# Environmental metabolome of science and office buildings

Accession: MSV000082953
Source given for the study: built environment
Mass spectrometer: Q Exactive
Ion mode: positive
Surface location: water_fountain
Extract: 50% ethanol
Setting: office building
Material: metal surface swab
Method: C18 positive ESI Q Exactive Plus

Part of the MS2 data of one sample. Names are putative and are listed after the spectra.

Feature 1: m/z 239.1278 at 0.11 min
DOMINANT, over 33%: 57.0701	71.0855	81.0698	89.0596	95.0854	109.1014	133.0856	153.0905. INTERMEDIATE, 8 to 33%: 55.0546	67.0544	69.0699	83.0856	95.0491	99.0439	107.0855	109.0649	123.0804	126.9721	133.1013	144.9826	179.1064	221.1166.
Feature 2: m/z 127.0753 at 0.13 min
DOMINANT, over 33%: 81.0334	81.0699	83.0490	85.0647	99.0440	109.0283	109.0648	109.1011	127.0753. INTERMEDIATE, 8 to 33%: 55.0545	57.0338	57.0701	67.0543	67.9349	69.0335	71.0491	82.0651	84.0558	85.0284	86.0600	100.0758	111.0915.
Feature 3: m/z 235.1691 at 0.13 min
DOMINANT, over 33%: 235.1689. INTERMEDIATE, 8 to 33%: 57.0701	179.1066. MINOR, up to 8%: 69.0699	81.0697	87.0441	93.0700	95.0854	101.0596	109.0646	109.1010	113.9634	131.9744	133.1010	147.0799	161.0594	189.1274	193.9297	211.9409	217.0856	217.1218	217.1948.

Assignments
1 (239.1278): Ion C13H19O4+, likely [M+H]+ of C13H18O4; structure open. Confidence 0.92.
Assigned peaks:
  m/z 55.0546 C4H7+ (C9H12O4 lost)
  m/z 57.0701 C4H9+ (C9H10O4 lost)
  m/z 67.0544 C5H7+ (C8H12O4 lost)
  m/z 69.0699 C5H9+ (C8H10O4 lost)
  m/z 71.0855 C5H11+ (C8H8O4 lost)
  m/z 81.0698 C6H9+ (C7H10O4 lost)
  m/z 83.0856 C6H11+ (C7H8O4 lost)
  m/z 89.0596 C4H9O2+ (C9H10O2 lost)
  m/z 95.0491 C6H7O+ (C7H12O3 lost)
  m/z 95.0854 C7H11+ (C6H8O4 lost)
  m/z 99.0439 C5H7O2+ (C8H12O2 lost)
  m/z 107.0855 C8H11+ (C5H8O4 lost)
  m/z 109.0649 C7H9O+ (C6H10O3 lost)
  m/z 109.1014 C8H13+ (C5H6O4 lost)
  m/z 123.0804 C8H11O+ (C5H8O3 lost)
  m/z 133.0856 C6H13O3+ (C7H6O lost)
  m/z 133.1013 C10H13+ (C3H6O4 lost)
  m/z 153.0905 C9H13O2+ (C4H6O2 lost)
  m/z 179.1064 C11H15O2+ (C2H4O2 lost)
  m/z 221.1166 C13H17O3+ (H2O lost)
2 (127.0753): Ion formula C7H11O2+; adduct and structure open. Confidence 0.99.
Assigned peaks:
  m/z 55.0545 C4H7+ (C3H4O2 lost)
  m/z 57.0338 C3H5O+ (C4H6O lost)
  m/z 57.0701 C4H9+ (C3H2O2 lost)
  m/z 67.0543 C5H7+ (C2H4O2 lost)
  m/z 69.0335 C4H5O+ (C3H6O lost)
  m/z 71.0491 C4H7O+ (C3H4O lost)
  m/z 81.0334 C5H5O+ (C2H6O lost)
  m/z 81.0699 C6H9+ (CH2O2 lost)
  m/z 83.0490 C5H7O+ (C2H4O lost)
  m/z 85.0284 C4H5O2+ (C3H6 lost)
  m/z 85.0647 C5H9O+ (C2H2O lost)
  m/z 99.0440 C5H7O2+ (C2H4 lost)
  m/z 109.0648 C7H9O+ (H2O lost)
  m/z 127.0753 C7H11O2+ precursor
3 (235.1691): Ion formula C15H23O2+; adduct and structure open. Confidence 0.99.
Assigned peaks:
  m/z 57.0701 C4H9+ (C11H14O2 lost)
  m/z 69.0699 C5H9+ (C10H14O2 lost)
  m/z 81.0697 C6H9+ (C9H14O2 lost)
  m/z 87.0441 C4H7O2+ (C11H16 lost)
  m/z 93.0700 C7H9+ (C8H14O2 lost)
  m/z 95.0854 C7H11+ (C8H12O2 lost)
  m/z 101.0596 C5H9O2+ (C10H14 lost)
  m/z 109.0646 C7H9O+ (C8H14O lost)
  m/z 109.1010 C8H13+ (C7H10O2 lost)
  m/z 133.1010 C10H13+ (C5H10O2 lost)
  m/z 147.0799 C10H11O+ (C5H12O lost)
  m/z 179.1066 C11H15O2+ (C4H8 lost)
  m/z 189.1274 C13H17O+ (C2H6O lost)
  m/z 235.1689 C15H23O2+ precursor
